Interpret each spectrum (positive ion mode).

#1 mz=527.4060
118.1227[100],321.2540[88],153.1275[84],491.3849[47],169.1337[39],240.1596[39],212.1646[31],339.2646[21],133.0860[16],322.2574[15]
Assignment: Likely formula C29H54N2O6 ([M+H]+, ion C29H55N2O6+). tR 8.5 min.
Peaks:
118.1227 C6H16NO+
153.1275 C10H17O+
169.1337 C9H17N2O+
212.1646 C12H22NO2+
240.1596 C13H22NO3+
321.2540 C19H33N2O2+
339.2646 C19H35N2O3+
491.3849 C29H51N2O4+ loss of 2 H2O

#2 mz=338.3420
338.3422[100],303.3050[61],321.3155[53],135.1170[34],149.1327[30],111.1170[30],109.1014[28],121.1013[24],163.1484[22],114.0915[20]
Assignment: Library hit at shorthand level: FA 22:1 amide | C22H43NO | [M+H]+. tR 8.9 min.
Peaks:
109.1014 C8H13+
111.1170 C8H15+
114.0915 C6H12NO+
121.1013 C9H13+
135.1170 C10H15+
149.1327 C11H17+
163.1484 C12H19+
303.3050 C22H39+ loss of H2O + NH3
321.3155 C22H41O+ loss of NH3
338.3422 C22H44NO+ (precursor)

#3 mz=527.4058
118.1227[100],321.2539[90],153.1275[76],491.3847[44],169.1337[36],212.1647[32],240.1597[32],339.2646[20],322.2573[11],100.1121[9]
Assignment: Likely formula C29H54N2O6 ([M+H]+, ion C29H55N2O6+). Class: Carboxylic acids and derivatives. tR 8.4 min.
Peaks:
100.1121 C6H14N+
118.1227 C6H16NO+
153.1275 C10H17O+
169.1337 C9H17N2O+
212.1647 C12H22NO2+
240.1597 C13H22NO3+
321.2539 C19H33N2O2+
339.2646 C19H35N2O3+
491.3847 C29H51N2O4+ loss of 2 H2O

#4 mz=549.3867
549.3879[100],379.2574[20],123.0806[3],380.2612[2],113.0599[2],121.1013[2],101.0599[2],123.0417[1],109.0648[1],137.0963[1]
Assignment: Likely formula C29H54N2O6 ([M+Na]+, ion C29H54N2NaO6+). Class: Carboxylic acids and derivatives. Another ion of the same compound would help confirm this. tR 8.5 min.
Peaks:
101.0599 C5H9O2+
109.0648 C7H9O+
113.0599 C6H9O2+
121.1013 C9H13+
123.0417 C5H8NaO2+
123.0806 C8H11O+
137.0963 C9H13O+
379.2574 C19H36N2NaO4+
549.3879 C29H54N2NaO6+ (precursor)

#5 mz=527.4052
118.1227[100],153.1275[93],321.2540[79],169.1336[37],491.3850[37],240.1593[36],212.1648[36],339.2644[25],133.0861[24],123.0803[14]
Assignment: Likely formula C29H54N2O6 ([M+H]+, ion C29H55N2O6+). Class: Carboxylic acids and derivatives. tR 8.6 min.
Peaks:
118.1227 C6H16NO+
123.0803 C8H11O+
153.1275 C10H17O+
169.1336 C9H17N2O+
212.1648 C12H22NO2+
240.1593 C13H22NO3+
321.2540 C19H33N2O2+
339.2644 C19H35N2O3+
491.3850 C29H51N2O4+ loss of 2 H2O

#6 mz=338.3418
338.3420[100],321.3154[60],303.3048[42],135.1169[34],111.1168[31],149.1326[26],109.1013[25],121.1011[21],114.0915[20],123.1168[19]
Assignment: Tentative: FA 22:1 amide (C22H43NO, [M+H]+). tR 9.0 min.
Peaks:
109.1013 C8H13+
111.1168 C8H15+
114.0915 C6H12NO+
121.1011 C9H13+
123.1168 C9H15+
135.1169 C10H15+
149.1326 C11H17+
303.3048 C22H39+ loss of H2O + NH3
321.3154 C22H41O+ loss of NH3
338.3420 C22H44NO+ (precursor)

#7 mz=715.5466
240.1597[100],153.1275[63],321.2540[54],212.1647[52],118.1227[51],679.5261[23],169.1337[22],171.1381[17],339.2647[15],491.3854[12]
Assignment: Likely formula C39H74N2O9 ([M+H]+, ion C39H75N2O9+). tR 8.5 min.
Peaks:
118.1227 C6H16NO+
153.1275 C10H17O+
169.1337 C9H17N2O+
171.1381 C10H19O2+
212.1647 C12H22NO2+
240.1597 C13H22NO3+
321.2540 C19H33N2O2+
339.2647 C19H35N2O3+
679.5261 C39H71N2O7+ loss of 2 H2O

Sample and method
Organism or sample type: Lysinibacillus sp. BK089
Instrument: Q Exactive
Extract: methanol-water (1:1)
Strain: Lysinibacillus sp. BK089
Method: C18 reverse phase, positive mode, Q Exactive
Material: culture supernatant
Medium: R2A
Title: Populus trees 153 microbial isolates
